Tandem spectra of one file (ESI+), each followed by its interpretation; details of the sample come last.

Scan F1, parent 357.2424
**s (above 30% of base peak)** 301.1796 [C19H25O3+], 357.2421 [C23H33O3+ (precursor)]
**m (10-30%)** 245.1171 [C15H17O3+]
**w (below 10%)** 81.0700, 83.0855, 93.0695, 95.0853 [C7H11+], 97.1011, 109.1011, 149.0962 [C10H13O+], 161.0964, 185.1325
Interpretation: Composition C23H33O3+; not identified further. (p = 0.95). Retention 661 s.

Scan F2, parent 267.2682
**s (above 30% of base peak)** 81.0699 [C6H9+], 83.0856 [C6H11+], 95.0854 [C7H11+], 97.1011 [C7H13+], 109.1011 [C8H13+], 123.1166 [C9H15+]
**m (10-30%)** 85.1013 [C6H13+], 107.0854 [C8H11+], 111.1171 [C8H15+], 113.0962 [C7H13O+], 121.1012 [C9H13+], 123.0803, 137.1322 [C10H17+], 151.1487 [C11H19+], 249.2577 [C18H33+], 267.2678 [C18H35O+ (precursor)]
**w (below 10%)** 85.0648 [C5H9O+], 125.1322 [C9H17+], 135.1170 [C10H15+], 149.0963, 165.1634 [C12H21+], 249.2215
Interpretation: Composition C18H35O+; not identified further. (p = 1.00). Retention 647 s.

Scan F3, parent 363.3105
**s (above 30% of base peak)** 89.0596, 133.0857
**m (10-30%)** 85.1012 [C6H13+], 195.1224 [C8H19O5+], 363.3088 [C20H43O5+ (precursor)]
**w (below 10%)** 83.0856, 97.1010, 99.1166, 107.0702 [C4H11O3+], 111.1168, 130.0861, 151.0964 [C6H15O4+], 177.1120
Interpretation: Composition C20H43O5+; not identified further. Likely class: Organooxygen compounds. (p = 1.00). Retention 654 s.

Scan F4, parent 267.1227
**s (above 30% of base peak)** 123.0439 [C7H7O2+], 165.0545 [C9H9O3+], 207.1014 [C12H15O3+], 249.1119 [C14H17O4+]
**m (10-30%)** 81.0699 [C6H9+], 83.0855 [C6H11+], 95.0855 [C7H11+], 109.1012 [C8H13+], 123.1165 [C9H15+]
**w (below 10%)** 85.1011, 97.1011 [C7H13+], 107.0853 [C8H11+], 119.0853, 121.1009 [C9H13+], 123.0802, 135.1165, 137.1322 [C10H17+], 147.1166, 151.1480 [C11H19+], 235.1693, 249.1839, 249.2207
Interpretation: Composition C14H19O5+; not identified further. (p = 0.98). Retention 643 s.

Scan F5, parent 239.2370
**s (above 30% of base peak)** 81.0700 [C6H9+], 95.0854 [C7H11+]
**m (10-30%)** 83.0856 [C6H11+], 109.1011 [C8H13+], 123.1167 [C9H15+]
**w (below 10%)** 79.0542 [C6H7+], 85.1013, 97.1011 [C7H13+], 105.0335, 111.1170, 123.0805, 137.1323, 155.1429, 221.2261 [C16H29+], 239.2366 [C16H31O+ (precursor)]
Interpretation: Composition C16H31O+; not identified further. (p = 1.00). Retention 628 s.

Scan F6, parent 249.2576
**s (above 30% of base peak)** 81.0700 [C6H9+], 95.0854 [C7H11+]
**m (10-30%)** 109.1011 [C8H13+], 123.1167 [C9H15+], 249.2572 [C18H33+ (precursor)]
**w (below 10%)** 79.0543, 83.0856 [C6H11+], 97.1010 [C7H13+], 111.1168, 137.1327
Interpretation: Composition C18H33+; not identified further. (p = 1.00). Retention 656 s.

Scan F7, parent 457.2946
**s (above 30% of base peak)** 181.0857 [C10H13O3+], 237.1481 [C14H21O3+], 247.1328 [C15H19O3+], 401.2328 [C24H33O5+]
**m (10-30%)** 125.0233 [C6H5O3+], 153.0908 [C9H13O2+], 167.1431 [C11H19O+], 181.1210, 209.1536 [C13H21O2+], 234.1246 [C14H18O3+•]
**w (below 10%)** 95.0854 [C7H11+], 109.1012 [C8H13+], 123.0810, 125.0964 [C8H13O+], 139.0756, 147.0802, 169.0857, 177.0903, 203.1433 [C14H19O+], 229.1227, 233.1168 [C14H17O3+], 383.2206 [C24H31O4+]
Interpretation: Composition C28H41O5+; not identified further. (p = 0.97). Retention 651 s.

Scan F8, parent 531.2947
**s (above 30% of base peak)** 209.1171 [C12H17O3+], 237.1120 [C13H17O4+], 293.1745 [C17H25O4+]
**m (10-30%)** 181.0497 [C9H9O4+], 191.1064 [C12H15O2+], 513.2833 [C30H41O7+]
**w (below 10%)** 106.8767, 111.0437 [C6H7O2+], 123.0797, 153.0544 [C8H9O3+], 181.1225 [C11H17O2+], 219.1009 [C13H15O3+], 237.0879, 238.8803, 265.1802 [C16H25O3+], 317.1390 [C18H21O5+], 326.2770, 401.1574, 457.2204 [C26H33O7+]
Interpretation: Composition C30H43O8+; not identified further. (p = 0.98). Retention 649 s.

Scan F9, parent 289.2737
**s (above 30% of base peak)** 85.1012 [C6H13+], 89.0597, 107.0702 [C4H11O3+]
**m (10-30%)** 103.0387
**w (below 10%)** 81.0702, 83.0856 [C6H11+], 95.0857, 99.1167 [C7H15+], 109.1011, 113.1323 [C8H17+], 125.1237, 130.0859, 141.9588, 187.1496
Interpretation: Likely formula C17H36O3 ([M+H]+, ion C17H37O3+). (p = 0.97). Retention 651 s.

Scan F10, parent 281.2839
**s (above 30% of base peak)** 81.0700 [C6H9+], 83.0856 [C6H11+], 85.1012 [C6H13+], 95.0854 [C7H11+], 97.1011 [C7H13+], 109.1011 [C8H13+], 111.1167 [C8H15+], 123.1167 [C9H15+], 137.1323 [C10H17+], 263.2730 [C19H35+], 281.2841 [C19H37O+ (precursor)]
**m (10-30%)** 85.0648 [C5H9O+], 113.0963 [C7H13O+], 125.1322 [C9H17+], 151.1480 [C11H19+], 165.1635 [C12H21+], 264.2408
**w (below 10%)** 107.0855 [C8H11+], 121.1015 [C9H13+], 141.1277 [C9H17O+], 179.1801 [C13H23+], 246.2289
Interpretation: Composition C19H37O+; not identified further. (p = 1.00). Retention 659 s.

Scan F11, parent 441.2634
**s (above 30% of base peak)** 181.1221 [C11H17O2+], 218.1300 [C14H18O2+•]
**m (10-30%)** 217.1220 [C14H17O2+]
**w (below 10%)** 81.0699, 109.0647 [C7H9O+], 111.0803, 155.0700 [C8H11O3+], 175.0754, 177.0902, 202.1351, 203.1067 [C13H15O2+], 219.1384 [C14H19O2+], 232.1457, 287.1996, 355.1898, 385.2016, 400.2155
Interpretation: Composition C27H37O5+; not identified further. (p = 0.91). Retention 630 s.

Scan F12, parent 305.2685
**s (above 30% of base peak)** 89.0597, 151.0964 [C6H15O4+]
**m (10-30%)** 85.1012 [C6H13+], 133.0857
**w (below 10%)** 99.1166, 107.0702 [C4H11O3+], 130.0861
Interpretation: Composition C17H37O4+; not identified further. (p = 1.00). Retention 640 s.

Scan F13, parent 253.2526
**s (above 30% of base peak)** 81.0700 [C6H9+], 83.0856 [C6H11+], 95.0854 [C7H11+], 97.1011 [C7H13+], 109.1011 [C8H13+], 123.1166 [C9H15+], 235.2419 [C17H31+], 253.2525 [C17H33O+ (precursor)]
**m (10-30%)** 85.0648 [C5H9O+], 111.1167 [C8H15+], 137.1324 [C10H17+], 151.1482 [C11H19+], 165.1638 [C12H21+]
**w (below 10%)** 83.0491 [C5H7O+], 85.1012 [C6H13+], 99.0806 [C6H11O+], 113.0961 [C7H13O+], 125.1322 [C9H17+], 157.1587 [C10H21O+], 179.1793 [C13H23+], 193.1945, 225.2216
Interpretation: Composition C17H33O+; not identified further. (p = 1.00). Retention 637 s.
Chance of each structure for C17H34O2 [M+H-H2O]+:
- 18% 5-hydroxyheptadecan-2-one, CCCCCCCCCCCCC(O)CCC(C)=O
- 5% 2-hydroxyheptadecan-4-one, CCCCCCCCCCCCCC(=O)CC(C)O
- 77% something else

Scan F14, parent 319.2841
**s (above 30% of base peak)** 89.0596, 151.0963 [C6H15O4+]
**m (10-30%)** 85.1012 [C6H13+], 133.0857
**w (below 10%)** 107.0701 [C4H11O3+], 130.0860
Interpretation: Triethylene Glycol Monododecyl Ether, C18H38O4, [M+H]+, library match (level 2). SMILES CCCCCCCCCCCCOCCOCCOCCO Chain, branch and double-bond positions are not determined. Retention 655 s.

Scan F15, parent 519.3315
**s (above 30% of base peak)** 153.0908 [C9H13O2+], 209.1171 [C12H17O3+], 209.1530 [C13H21O2+], 237.1119 [C13H17O4+], 293.1744 [C17H25O4+]
**m (10-30%)** 255.1218 [C13H19O5+], 311.1857 [C17H27O5+], 501.3204 [C30H45O6+], 519.3270 [C30H47O7+ (precursor)]
**w (below 10%)** 97.0649, 121.1009 [C9H13+], 137.0961, 149.0961, 153.0544 [C8H9O3+], 181.0490 [C9H9O4+], 181.1224, 191.1062 [C12H15O2+], 195.1374, 265.1811, 408.2604
Interpretation: Likely formula C30H46O7 ([M+H]+, ion C30H47O7+). (p = 0.87). Retention 660 s.

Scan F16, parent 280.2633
**s (above 30% of base peak)** 81.0699 [C6H9+], 83.0855 [C6H11+], 95.0854 [C7H11+], 97.1011 [C7H13+], 109.1010 [C8H13+], 123.1166 [C9H15+], 133.1009 [C10H13+], 245.2261 [C18H29+], 263.2367 [C18H31O+], 280.2632 [C18H34NO+ (precursor)]
**m (10-30%)** 93.0698 [C7H9+], 100.0755 [C5H10NO+], 107.0854 [C8H11+], 119.0854 [C9H11+], 121.1010 [C9H13+], 135.1166 [C10H15+], 137.1321 [C10H17+], 147.1167 [C11H15+], 149.1324 [C11H17+], 161.1324, 163.1478 [C12H19+], 175.1480
Interpretation: Composition C18H34NO+; not identified further. (p = 0.99). Retention 655 s.

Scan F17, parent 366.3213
**s (above 30% of base peak)** 89.0597, 133.0857, 195.1225 [C8H19O5+], 349.2944 [C19H41O5+]
**m (10-30%)** 85.1013 [C6H13+], 177.1124, 325.2151
**w (below 10%)** 83.0860 [C6H11+], 87.0437, 95.0858, 107.0706 [C4H11O3+], 109.1008, 119.0856, 130.0866, 151.0965 [C6H15O4+], 212.0140, 243.2316, 289.2531, 291.1628, 354.1594
Interpretation: Likely formula C19H40O5 ([M+NH4]+, ion C19H44NO5+). (p = 0.97). Retention 640 s.
Chance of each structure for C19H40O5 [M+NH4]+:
- 49% 2-[2-[2-(2-undecoxyethoxy)ethoxy]ethoxy]ethanol, CCCCCCCCCCCOCCOCCOCCOCCO
- 51% something else

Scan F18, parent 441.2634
**s (above 30% of base peak)** 181.1220 [C11H17O2+], 218.1300 [C14H18O2+•]
**m (10-30%)** 217.1223 [C14H17O2+]
**w (below 10%)** 81.0701 [C6H9+], 85.0648, 109.0645 [C7H9O+], 109.1009 [C8H13+], 111.0803, 123.0801, 155.0700 [C8H11O3+], 161.0593, 161.0958, 175.1125, 177.0912 [C11H13O2+], 202.1353, 203.1064 [C13H15O2+], 203.1421, 219.1375, 232.1454, 287.2007, 355.1892 [C22H27O4+], 385.1981
Interpretation: Composition C27H37O5+; not identified further. (p = 0.91). Retention 654 s.

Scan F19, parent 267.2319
**s (above 30% of base peak)** 81.0700 [C6H9+], 95.0855 [C7H11+], 99.0440 [C5H7O2+], 109.1011 [C8H13+], 267.2317 [C17H31O2+ (precursor)]
**m (10-30%)** 83.0856 [C6H11+], 85.0284 [C4H5O2+], 97.0648 [C6H9O+], 97.1011 [C7H13+], 101.0961 [C6H13O+], 123.1166 [C9H15+], 127.0751 [C7H11O2+], 137.1324 [C10H17+], 155.1068 [C9H15O2+], 167.1427 [C11H19O+], 195.1742 [C13H23O+], 249.2211 [C17H29O+]
**w (below 10%)** 85.1013 [C6H13+], 111.1165 [C8H15+], 121.1012 [C9H13+], 123.0802, 151.1483 [C11H19+]
Interpretation: Composition C17H31O2+; not identified further. (p = 1.00). Retention 662 s.

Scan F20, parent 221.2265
**s (above 30% of base peak)** 81.0700 [C6H9+], 95.0855 [C7H11+]
**m (10-30%)** 109.1011 [C8H13+], 123.1167 [C9H15+], 161.0960, 221.2258 [C16H29+ (precursor)]
**w (below 10%)** 79.0544, 83.0856 [C6H11+], 97.1013, 107.0854, 123.0804, 137.1323, 151.1481, 153.0911, 165.0547, 165.0912, 175.1120, 179.1069, 193.1582, 203.1073
Interpretation: Composition C16H29+; not identified further. (p = 1.00). Retention 628 s.

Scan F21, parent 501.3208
**s (above 30% of base peak)** 209.1170 [C12H17O3+], 237.1120 [C13H17O4+], 293.1738 [C17H25O4+], 501.3142
**m (10-30%)** 121.1010 [C9H13+], 181.0492 [C9H9O4+]
**w (below 10%)** 97.0649 [C6H9O+], 109.1008, 139.0745, 149.0960, 149.1327 [C11H17+], 153.0549, 153.0910 [C9H13O2+], 181.1224, 191.1068 [C12H15O2+], 191.1428 [C13H19O+], 219.1006 [C13H15O3+], 221.1185, 261.1313, 265.1789 [C16H25O3+], 277.1401, 378.8079
Interpretation: Composition C30H45O6+; not identified further. (p = 0.99). Retention 660 s.

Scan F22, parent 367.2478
**s (above 30% of base peak)** 209.1171 [C12H17O3+], 237.1120 [C13H17O4+], 311.1850 [C17H27O5+]
**m (10-30%)** 255.1225 [C13H19O5+], 293.1743 [C17H25O4+]
**w (below 10%)** 153.0544 [C8H9O3+], 181.0492 [C9H9O4+], 191.1062
Interpretation: Ion formula probably C21H35O5+. (p = 0.87). Retention 643 s.

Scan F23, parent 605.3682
**s (above 30% of base peak)** 209.1170 [C12H17O3+], 237.1119 [C13H17O4+], 293.1743 [C17H25O4+]
**m (10-30%)** 181.0493 [C9H9O4+]
**w (below 10%)** 153.0544 [C8H9O3+], 191.1064 [C12H15O2+], 219.1015 [C13H15O3+], 265.1794 [C16H25O3+], 311.1850
Interpretation: Ion C34H53O9+; neutral C34H52O9, RDBE 9; structure open. Retention 633 s.

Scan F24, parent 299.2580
**s (above 30% of base peak)** 81.0700 [C6H9+], 83.0856 [C6H11+], 85.1011 [C6H13+], 95.0854 [C7H11+], 97.1011 [C7H13+], 109.1011 [C8H13+], 111.1168 [C8H15+], 113.0959 [C7H13O+], 123.1168 [C9H15+], 137.1323 [C10H17+], 235.2418 [C17H31+], 245.2260 [C18H29+], 263.2364 [C18H31O+], 299.2571 [C18H35O3+ (precursor)]
**m (10-30%)** 99.0804 [C6H11O+], 107.0854 [C8H11+], 121.1012 [C9H13+], 133.1010 [C10H13+], 135.1168 [C10H15+], 151.1481 [C11H19+], 253.2533 [C17H33O+], 281.2480 [C18H33O2+]
Interpretation: Composition C18H35O3+; not identified further. (p = 1.00). Retention 644 s.

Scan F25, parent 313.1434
**s (above 30% of base peak)** 91.0542 [C7H7+], 149.0232 [C8H5O3+]
**w (below 10%)** 81.0699, 83.0855, 95.0854 [C7H11+], 97.1009, 107.0855, 109.1011 [C8H13+], 121.1012, 123.1168, 137.1326, 249.1861, 267.1943
Interpretation: Benzyl butyl phthalate, CCCCOC(=O)c1ccccc1C(=O)OCc1ccccc1 or a close isomer (C19H20O4, [M+H]+). (p = 0.91). Retention 632 s.
Chance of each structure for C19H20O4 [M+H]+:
- 91% Benzyl butyl phthalate, CCCCOC(=O)c1ccccc1C(=O)OCc1ccccc1
- 9% something else

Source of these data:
Mass spectrometer: Q Exactive
Study design: Ocean dissolved organic matter (DOM) from a coastal pier was extracted on PPL sorbent at different sample pH values to optimize extraction. Duplicate extractions at pH 3 to 6 are compared, with blanks included.
Sample: run type: blank
Title: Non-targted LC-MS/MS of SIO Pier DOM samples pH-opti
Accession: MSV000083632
